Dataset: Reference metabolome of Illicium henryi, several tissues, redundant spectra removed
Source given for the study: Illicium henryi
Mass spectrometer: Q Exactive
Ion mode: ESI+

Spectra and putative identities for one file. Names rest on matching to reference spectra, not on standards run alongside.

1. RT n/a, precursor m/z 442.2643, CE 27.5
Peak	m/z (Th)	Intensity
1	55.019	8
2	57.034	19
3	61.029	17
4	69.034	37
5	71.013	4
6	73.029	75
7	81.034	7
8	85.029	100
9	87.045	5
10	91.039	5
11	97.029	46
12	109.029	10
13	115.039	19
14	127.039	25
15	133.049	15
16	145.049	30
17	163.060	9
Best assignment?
C19H36O10, seen as [M+NH4]+. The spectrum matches 2-octoxy-6-[[(2S,3R,4S,5R)-3,4,5-trihydroxyoxan-2-yl]oxymethyl]oxane-3,4,5-triol, CCCCCCCCOC1OC(COC2OCC(O)C(O)C2O)C(O)C(O)C1O (MSI level 2). Stereochemistry is not determined. Belongs to Fatty Acyls.
Fragment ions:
- 55.019 = C3H3O+
- 57.034 = C3H5O+
- 61.029 = C2H5O2+
- 69.034 = C4H5O+
- 73.029 = C3H5O2+
- 81.034 = C5H5O+
- 85.029 = C4H5O2+
- 87.045 = C4H7O2+
- 91.039 = C3H7O3+
- 97.029 = C5H5O2+
- 109.029 = C6H5O2+
- 115.039 = C5H7O3+
- 127.039 = C6H7O3+
- 133.049 = C5H9O4+
- 145.049 = C6H9O4+
- 163.060 = C6H11O5+

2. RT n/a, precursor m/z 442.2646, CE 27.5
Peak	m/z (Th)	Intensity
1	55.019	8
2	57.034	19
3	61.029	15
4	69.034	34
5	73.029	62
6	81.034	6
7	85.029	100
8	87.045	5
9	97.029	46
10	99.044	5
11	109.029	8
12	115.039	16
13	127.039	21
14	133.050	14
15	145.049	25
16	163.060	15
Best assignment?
Neutral formula C19H36O10 ([M+NH4]+); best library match 2-octoxy-6-[[(2S,3R,4S,5R)-3,4,5-trihydroxyoxan-2-yl]oxymethyl]oxane-3,4,5-triol, SMILES CCCCCCCCOC1OC(COC2OCC(O)C(O)C2O)C(O)C(O)C1O. Isomers are not excluded. (Fatty Acyls).
Fragment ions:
- 55.019 = C3H3O+
- 57.034 = C3H5O+
- 61.029 = C2H5O2+
- 69.034 = C4H5O+
- 73.029 = C3H5O2+
- 81.034 = C5H5O+
- 85.029 = C4H5O2+
- 87.045 = C4H7O2+
- 97.029 = C5H5O2+
- 99.044 = C5H7O2+
- 109.029 = C6H5O2+
- 115.039 = C5H7O3+
- 127.039 = C6H7O3+
- 133.050 = C5H9O4+
- 145.049 = C6H9O4+
- 163.060 = C6H11O5+

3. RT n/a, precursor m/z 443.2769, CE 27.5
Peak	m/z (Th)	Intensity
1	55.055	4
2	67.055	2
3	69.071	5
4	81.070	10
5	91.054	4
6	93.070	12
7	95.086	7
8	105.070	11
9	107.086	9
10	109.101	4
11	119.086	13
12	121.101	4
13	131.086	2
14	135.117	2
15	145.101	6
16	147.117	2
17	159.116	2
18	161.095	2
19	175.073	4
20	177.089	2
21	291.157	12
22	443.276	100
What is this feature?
C25H40NaO5+; most likely C25H40O5 as [M+Na]+. No structure assigned.
Possible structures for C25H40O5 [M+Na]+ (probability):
- Tricholopardin A, CC1=C(C=O)C(C)(C)C(CCC2CCC3(OC2)OC2(O)CCC3(C)OC2(C)C)CC1 0.21
- C=C1CC(CCC)OC(=O)C(C)CC=CCC2OC(CC(O)C(=O)C(C)C1)CC2C (in silico) 0.04
- CC(=O)C=C(C)CC(C)C(C)CC1CC(C)CC(C)C(=O)CC(O)C(C)=CC(=O)O1 0.04
- something else 0.71
Fragment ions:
- 55.055 = C4H7+
- 67.055 = C5H7+
- 69.071 = C5H9+
- 81.070 = C6H9+
- 91.054 = C7H7+
- 93.070 = C7H9+
- 95.086 = C7H11+
- 105.070 = C8H9+
- 107.086 = C8H11+
- 109.101 = C8H13+
- 119.086 = C9H11+
- 121.101 = C9H13+
- 131.086 = C10H11+
- 135.117 = C10H15+
- 145.101 = C11H13+
- 147.117 = C11H15+
- 159.116 = C12H15+
- 161.095 = C9H14NaO+
- 175.073 = C9H12NaO2+
- 177.089 = C9H14NaO2+
- 291.157 = C15H24NaO4+
- 443.276 = precursor

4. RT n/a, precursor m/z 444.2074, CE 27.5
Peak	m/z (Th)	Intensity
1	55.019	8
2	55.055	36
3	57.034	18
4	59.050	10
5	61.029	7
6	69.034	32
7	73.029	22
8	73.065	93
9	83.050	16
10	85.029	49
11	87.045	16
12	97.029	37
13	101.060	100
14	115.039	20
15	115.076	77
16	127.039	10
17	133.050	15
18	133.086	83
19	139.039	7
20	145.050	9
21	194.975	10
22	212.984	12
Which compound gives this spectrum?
C17H34NO12+; most likely C17H30O12 as [M+NH4]+. No structure assigned. Class: Fatty Acyls.
Fragment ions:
- 55.019 = C3H3O+
- 55.055 = C4H7+
- 57.034 = C3H5O+
- 59.050 = C3H7O+
- 61.029 = C2H5O2+
- 69.034 = C4H5O+
- 73.029 = C3H5O2+
- 73.065 = C4H9O+
- 83.050 = C5H7O+
- 85.029 = C4H5O2+
- 87.045 = C4H7O2+
- 97.029 = C5H5O2+
- 101.060 = C5H9O2+
- 115.039 = C5H7O3+
- 115.076 = C6H11O2+
- 127.039 = C6H7O3+
- 133.050 = C5H9O4+
- 133.086 = C6H13O3+
- 139.039 = C7H7O3+
- 145.050 = C6H9O4+

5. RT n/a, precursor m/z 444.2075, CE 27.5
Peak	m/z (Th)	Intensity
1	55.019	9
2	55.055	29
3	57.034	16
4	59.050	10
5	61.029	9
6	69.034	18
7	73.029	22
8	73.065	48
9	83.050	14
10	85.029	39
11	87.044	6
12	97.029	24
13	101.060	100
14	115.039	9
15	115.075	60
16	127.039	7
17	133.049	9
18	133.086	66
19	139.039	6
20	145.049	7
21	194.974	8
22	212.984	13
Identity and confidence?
C17H34NO12+; most likely C17H30O12 as [M+NH4]+. No structure assigned. Class: Fatty Acyls.
Fragment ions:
- 55.019 = C3H3O+
- 55.055 = C4H7+
- 57.034 = C3H5O+
- 59.050 = C3H7O+
- 61.029 = C2H5O2+
- 69.034 = C4H5O+
- 73.029 = C3H5O2+
- 73.065 = C4H9O+
- 83.050 = C5H7O+
- 85.029 = C4H5O2+
- 87.044 = C4H7O2+
- 97.029 = C5H5O2+
- 101.060 = C5H9O2+
- 115.039 = C5H7O3+
- 115.075 = C6H11O2+
- 127.039 = C6H7O3+
- 133.049 = C5H9O4+
- 133.086 = C6H13O3+
- 139.039 = C7H7O3+
- 145.049 = C6H9O4+

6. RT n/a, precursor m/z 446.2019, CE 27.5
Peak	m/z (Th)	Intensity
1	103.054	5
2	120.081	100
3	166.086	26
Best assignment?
The ion is best explained as C20H32NO10+.
Fragment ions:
- 103.054 = C8H7+
- 166.086 = C9H12NO2+

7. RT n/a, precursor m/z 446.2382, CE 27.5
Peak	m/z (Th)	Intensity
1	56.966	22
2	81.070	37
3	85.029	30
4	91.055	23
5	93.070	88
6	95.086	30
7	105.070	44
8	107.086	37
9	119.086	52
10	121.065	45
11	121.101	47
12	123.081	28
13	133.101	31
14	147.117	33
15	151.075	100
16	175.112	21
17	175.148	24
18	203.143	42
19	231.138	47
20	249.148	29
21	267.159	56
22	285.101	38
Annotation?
C21H36NO9+; most likely C21H32O9 as [M+NH4]+. No structure assigned. Class: Prenol lipids.
Fragment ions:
- 81.070 = C6H9+
- 85.029 = C4H5O2+
- 91.055 = C7H7+
- 93.070 = C7H9+
- 95.086 = C7H11+
- 105.070 = C8H9+
- 107.086 = C8H11+
- 119.086 = C9H11+
- 121.065 = C8H9O+
- 121.101 = C9H13+
- 123.081 = C8H11O+
- 133.101 = C10H13+
- 147.117 = C11H15+
- 151.075 = C9H11O2+
- 175.112 = C12H15O+
- 175.148 = C13H19+
- 203.143 = C14H19O+
- 231.138 = C15H19O2+
- 249.148 = C15H21O3+
- 267.159 = C15H23O4+

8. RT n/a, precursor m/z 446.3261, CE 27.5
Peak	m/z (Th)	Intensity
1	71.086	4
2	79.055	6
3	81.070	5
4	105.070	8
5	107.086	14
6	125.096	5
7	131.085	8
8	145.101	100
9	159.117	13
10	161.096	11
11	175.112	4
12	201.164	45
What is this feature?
Composition C27H44NO4+; not identified further. Class: Prenol lipids.
Fragment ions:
- 71.086 = C5H11+
- 79.055 = C6H7+
- 81.070 = C6H9+
- 105.070 = C8H9+
- 107.086 = C8H11+
- 125.096 = C8H13O+
- 131.085 = C10H11+
- 145.101 = C11H13+
- 159.117 = C12H15+
- 161.096 = C11H13O+
- 175.112 = C12H15O+
- 201.164 = C15H21+

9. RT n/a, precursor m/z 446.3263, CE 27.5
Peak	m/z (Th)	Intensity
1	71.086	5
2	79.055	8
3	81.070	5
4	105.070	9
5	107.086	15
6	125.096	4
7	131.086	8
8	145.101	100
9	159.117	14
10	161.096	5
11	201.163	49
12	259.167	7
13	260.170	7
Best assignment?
Composition C27H44NO4+; not identified further. Class: Prenol lipids.
Fragment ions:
- 71.086 = C5H11+
- 79.055 = C6H7+
- 81.070 = C6H9+
- 105.070 = C8H9+
- 107.086 = C8H11+
- 125.096 = C8H13O+
- 131.086 = C10H11+
- 145.101 = C11H13+
- 159.117 = C12H15+
- 161.096 = C11H13O+
- 201.163 = C15H21+

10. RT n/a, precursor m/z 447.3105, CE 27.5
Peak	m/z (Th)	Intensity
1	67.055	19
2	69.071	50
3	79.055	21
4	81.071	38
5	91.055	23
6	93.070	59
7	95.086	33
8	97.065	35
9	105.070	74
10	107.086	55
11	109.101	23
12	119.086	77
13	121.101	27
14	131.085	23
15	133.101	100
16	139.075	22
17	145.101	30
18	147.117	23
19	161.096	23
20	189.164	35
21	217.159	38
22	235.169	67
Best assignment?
C27H43O5+; most likely C27H42O5 as [M+H]+. No structure assigned.
Fragment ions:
- 67.055 = C5H7+
- 69.071 = C5H9+
- 79.055 = C6H7+
- 81.071 = C6H9+
- 91.055 = C7H7+
- 93.070 = C7H9+
- 95.086 = C7H11+
- 97.065 = C6H9O+
- 105.070 = C8H9+
- 107.086 = C8H11+
- 109.101 = C8H13+
- 119.086 = C9H11+
- 121.101 = C9H13+
- 131.085 = C10H11+
- 133.101 = C10H13+
- 139.075 = C8H11O2+
- 145.101 = C11H13+
- 147.117 = C11H15+
- 161.096 = C11H13O+
- 189.164 = C14H21+
- 217.159 = C15H21O+
- 235.169 = C15H23O2+

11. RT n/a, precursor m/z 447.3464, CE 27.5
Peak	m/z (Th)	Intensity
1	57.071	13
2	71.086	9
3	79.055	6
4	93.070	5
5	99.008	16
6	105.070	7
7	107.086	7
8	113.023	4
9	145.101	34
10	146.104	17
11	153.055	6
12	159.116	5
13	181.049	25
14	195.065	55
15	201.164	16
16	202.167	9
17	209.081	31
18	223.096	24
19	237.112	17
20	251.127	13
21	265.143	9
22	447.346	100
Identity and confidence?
Composition C28H47O4+; not identified further.
Possible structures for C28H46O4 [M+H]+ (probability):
- CCCCCCCCCCCCCCCCCC1CC(=O)c2c(O)c(C)c(O)c(C)c2O1 0.07
- CCCCC=CCCCCCCCCCCCCCCCC1=C(O)C(=O)C(C)=C(O)C1=O 0.03
- CCCCC=CCCCCCCCCCCCCCCCCC1=C(O)C(=O)C=C(O)C1=O (in silico) 0.03
- something else 0.87
Fragment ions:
- 57.071 = C4H9+
- 71.086 = C5H11+
- 79.055 = C6H7+
- 93.070 = C7H9+
- 99.008 = C4H3O3+
- 105.070 = C8H9+
- 107.086 = C8H11+
- 113.023 = C5H5O3+
- 145.101 = C11H13+
- 153.055 = C8H9O3+
- 159.116 = C12H15+
- 181.049 = C9H9O4+
- 195.065 = C10H11O4+
- 201.164 = C15H21+
- 209.081 = C11H13O4+
- 223.096 = C12H15O4+
- 237.112 = C13H17O4+
- 251.127 = C14H19O4+
- 265.143 = C15H21O4+
- 447.346 = precursor

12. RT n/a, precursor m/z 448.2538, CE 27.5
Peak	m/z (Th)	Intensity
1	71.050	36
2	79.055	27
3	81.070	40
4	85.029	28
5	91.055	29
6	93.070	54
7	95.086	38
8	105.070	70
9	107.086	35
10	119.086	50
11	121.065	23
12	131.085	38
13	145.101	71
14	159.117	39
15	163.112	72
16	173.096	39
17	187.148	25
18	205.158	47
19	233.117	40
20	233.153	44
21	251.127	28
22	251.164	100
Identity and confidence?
C21H38NO9+; most likely C21H34O9 as [M+NH4]+. No structure assigned.
Fragment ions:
- 71.050 = C4H7O+
- 79.055 = C6H7+
- 81.070 = C6H9+
- 85.029 = C4H5O2+
- 91.055 = C7H7+
- 93.070 = C7H9+
- 95.086 = C7H11+
- 105.070 = C8H9+
- 107.086 = C8H11+
- 119.086 = C9H11+
- 121.065 = C8H9O+
- 131.085 = C10H11+
- 145.101 = C11H13+
- 159.117 = C12H15+
- 163.112 = C11H15O+
- 173.096 = C12H13O+
- 187.148 = C14H19+
- 205.158 = C14H21O+
- 233.117 = C14H17O3+
- 251.164 = C15H23O3+

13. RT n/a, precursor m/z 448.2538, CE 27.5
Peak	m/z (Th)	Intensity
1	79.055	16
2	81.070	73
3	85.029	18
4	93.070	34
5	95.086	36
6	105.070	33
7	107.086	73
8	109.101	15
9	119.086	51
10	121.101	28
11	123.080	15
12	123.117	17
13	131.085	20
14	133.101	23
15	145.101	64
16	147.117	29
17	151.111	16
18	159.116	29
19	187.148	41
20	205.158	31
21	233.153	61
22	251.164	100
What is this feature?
C21H38NO9+; most likely C21H34O9 as [M+NH4]+. No structure assigned.
Fragment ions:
- 79.055 = C6H7+
- 81.070 = C6H9+
- 85.029 = C4H5O2+
- 93.070 = C7H9+
- 95.086 = C7H11+
- 105.070 = C8H9+
- 107.086 = C8H11+
- 109.101 = C8H13+
- 119.086 = C9H11+
- 121.101 = C9H13+
- 123.080 = C8H11O+
- 123.117 = C9H15+
- 131.085 = C10H11+
- 133.101 = C10H13+
- 145.101 = C11H13+
- 147.117 = C11H15+
- 151.111 = C10H15O+
- 159.116 = C12H15+
- 187.148 = C14H19+
- 205.158 = C14H21O+
- 233.153 = C15H21O2+
- 251.164 = C15H23O3+

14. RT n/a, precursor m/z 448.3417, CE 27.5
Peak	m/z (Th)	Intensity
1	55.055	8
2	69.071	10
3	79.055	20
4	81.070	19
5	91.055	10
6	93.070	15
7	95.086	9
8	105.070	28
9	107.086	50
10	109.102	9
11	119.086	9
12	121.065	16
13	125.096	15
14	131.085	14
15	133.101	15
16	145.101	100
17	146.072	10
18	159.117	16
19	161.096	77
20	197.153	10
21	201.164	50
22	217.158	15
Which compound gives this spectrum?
Composition C27H46NO4+; not identified further.
Fragment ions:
- 55.055 = C4H7+
- 69.071 = C5H9+
- 79.055 = C6H7+
- 81.070 = C6H9+
- 91.055 = C7H7+
- 93.070 = C7H9+
- 95.086 = C7H11+
- 105.070 = C8H9+
- 107.086 = C8H11+
- 109.102 = C8H13+
- 119.086 = C9H11+
- 121.065 = C8H9O+
- 125.096 = C8H13O+
- 131.085 = C10H11+
- 133.101 = C10H13+
- 145.101 = C11H13+
- 159.117 = C12H15+
- 161.096 = C11H13O+
- 201.164 = C15H21+
- 217.158 = C15H21O+

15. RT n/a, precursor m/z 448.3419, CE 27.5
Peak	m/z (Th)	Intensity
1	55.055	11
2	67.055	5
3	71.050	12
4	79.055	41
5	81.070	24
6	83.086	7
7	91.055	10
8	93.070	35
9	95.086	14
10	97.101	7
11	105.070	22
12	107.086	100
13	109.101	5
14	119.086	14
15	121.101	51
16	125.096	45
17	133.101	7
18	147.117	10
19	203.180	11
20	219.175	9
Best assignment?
Composition C27H46NO4+; not identified further.
Fragment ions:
- 55.055 = C4H7+
- 67.055 = C5H7+
- 71.050 = C4H7O+
- 79.055 = C6H7+
- 81.070 = C6H9+
- 83.086 = C6H11+
- 91.055 = C7H7+
- 93.070 = C7H9+
- 95.086 = C7H11+
- 97.101 = C7H13+
- 105.070 = C8H9+
- 107.086 = C8H11+
- 109.101 = C8H13+
- 119.086 = C9H11+
- 121.101 = C9H13+
- 125.096 = C8H13O+
- 133.101 = C10H13+
- 147.117 = C11H15+
- 203.180 = C15H23+
- 219.175 = C15H23O+

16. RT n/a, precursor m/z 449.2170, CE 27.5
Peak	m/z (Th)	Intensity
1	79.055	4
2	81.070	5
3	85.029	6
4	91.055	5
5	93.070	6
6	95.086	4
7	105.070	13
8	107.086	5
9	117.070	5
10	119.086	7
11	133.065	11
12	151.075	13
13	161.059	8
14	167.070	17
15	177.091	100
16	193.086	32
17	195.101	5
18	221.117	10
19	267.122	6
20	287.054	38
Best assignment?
Composition C24H33O8+; not identified further.
Fragment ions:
- 79.055 = C6H7+
- 81.070 = C6H9+
- 85.029 = C4H5O2+
- 91.055 = C7H7+
- 93.070 = C7H9+
- 95.086 = C7H11+
- 105.070 = C8H9+
- 107.086 = C8H11+
- 117.070 = C9H9+
- 119.086 = C9H11+
- 133.065 = C9H9O+
- 151.075 = C9H11O2+
- 161.059 = C10H9O2+
- 167.070 = C9H11O3+
- 177.091 = C11H13O2+
- 193.086 = C11H13O3+
- 195.101 = C11H15O3+
- 221.117 = C13H17O3+
- 267.122 = C14H19O5+

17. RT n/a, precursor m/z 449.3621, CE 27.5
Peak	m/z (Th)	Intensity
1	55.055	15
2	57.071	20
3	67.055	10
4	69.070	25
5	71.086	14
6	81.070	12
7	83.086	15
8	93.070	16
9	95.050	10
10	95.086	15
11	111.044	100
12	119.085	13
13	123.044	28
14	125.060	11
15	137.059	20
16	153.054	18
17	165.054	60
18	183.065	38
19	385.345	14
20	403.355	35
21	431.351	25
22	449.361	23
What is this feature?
Composition C28H49O4+; not identified further.
Fragment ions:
- 55.055 = C4H7+
- 57.071 = C4H9+
- 67.055 = C5H7+
- 69.070 = C5H9+
- 71.086 = C5H11+
- 81.070 = C6H9+
- 83.086 = C6H11+
- 93.070 = C7H9+
- 95.050 = C6H7O+
- 95.086 = C7H11+
- 111.044 = C6H7O2+
- 119.085 = C9H11+
- 123.044 = C7H7O2+
- 125.060 = C7H9O2+
- 137.059 = C8H9O2+
- 153.054 = C8H9O3+
- 165.054 = C9H9O3+
- 183.065 = C9H11O4+
- 449.361 = precursor

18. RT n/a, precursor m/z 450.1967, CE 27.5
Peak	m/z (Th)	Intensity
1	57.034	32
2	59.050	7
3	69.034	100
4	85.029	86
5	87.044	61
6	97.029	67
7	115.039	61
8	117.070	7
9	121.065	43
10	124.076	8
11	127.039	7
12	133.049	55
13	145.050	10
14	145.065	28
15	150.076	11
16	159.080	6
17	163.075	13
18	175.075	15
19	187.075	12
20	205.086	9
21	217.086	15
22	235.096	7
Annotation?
[M+NH4]+ of C19H28O11: osmanthuside H, OCC1(O)COC(OCC2OC(OCCc3ccc(O)cc3)C(O)C(O)C2O)C1O, or an isomer much like it. Class: Phenols.
Fragment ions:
- 57.034 = C3H5O+
- 59.050 = C3H7O+
- 69.034 = C4H5O+
- 85.029 = C4H5O2+
- 87.044 = C4H7O2+
- 97.029 = C5H5O2+
- 115.039 = C5H7O3+
- 117.070 = C9H9+
- 121.065 = C8H9O+
- 127.039 = C6H7O3+
- 133.049 = C5H9O4+
- 145.050 = C6H9O4+
- 145.065 = C10H9O+
- 150.076 = C5H12NO4+
- 159.080 = C11H11O+
- 163.075 = C10H11O2+
- 175.075 = C11H11O2+
- 187.075 = C12H11O2+
- 205.086 = C12H13O3+
- 217.086 = C13H13O3+
- 235.096 = C13H15O4+

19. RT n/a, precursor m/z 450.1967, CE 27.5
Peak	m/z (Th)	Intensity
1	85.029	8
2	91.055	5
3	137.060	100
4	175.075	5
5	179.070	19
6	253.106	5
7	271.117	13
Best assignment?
C19H32NO11+; most likely C19H28O11 as [M+NH4]+. No structure assigned.
Fragment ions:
- 85.029 = C4H5O2+
- 91.055 = C7H7+
- 137.060 = C8H9O2+
- 175.075 = C11H11O2+
- 179.070 = C10H11O3+
- 271.117 = C13H19O6+

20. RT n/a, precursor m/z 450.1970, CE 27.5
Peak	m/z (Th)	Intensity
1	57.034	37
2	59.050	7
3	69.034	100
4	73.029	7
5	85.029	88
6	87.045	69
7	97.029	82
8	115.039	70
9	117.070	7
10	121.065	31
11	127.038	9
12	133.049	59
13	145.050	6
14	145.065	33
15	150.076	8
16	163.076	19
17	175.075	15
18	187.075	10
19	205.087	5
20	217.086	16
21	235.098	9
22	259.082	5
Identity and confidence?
[M+NH4]+ of C19H28O11: osmanthuside H, OCC1(O)COC(OCC2OC(OCCc3ccc(O)cc3)C(O)C(O)C2O)C1O, or an isomer much like it. Class: Phenols.
Fragment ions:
- 57.034 = C3H5O+
- 59.050 = C3H7O+
- 69.034 = C4H5O+
- 73.029 = C3H5O2+
- 85.029 = C4H5O2+
- 87.045 = C4H7O2+
- 97.029 = C5H5O2+
- 115.039 = C5H7O3+
- 117.070 = C9H9+
- 121.065 = C8H9O+
- 127.038 = C6H7O3+
- 133.049 = C5H9O4+
- 145.050 = C6H9O4+
- 145.065 = C10H9O+
- 150.076 = C5H12NO4+
- 163.076 = C10H11O2+
- 175.075 = C11H11O2+
- 187.075 = C12H11O2+
- 205.087 = C12H13O3+
- 217.086 = C13H13O3+
- 235.098 = C13H15O4+
- 259.082 = C11H15O7+
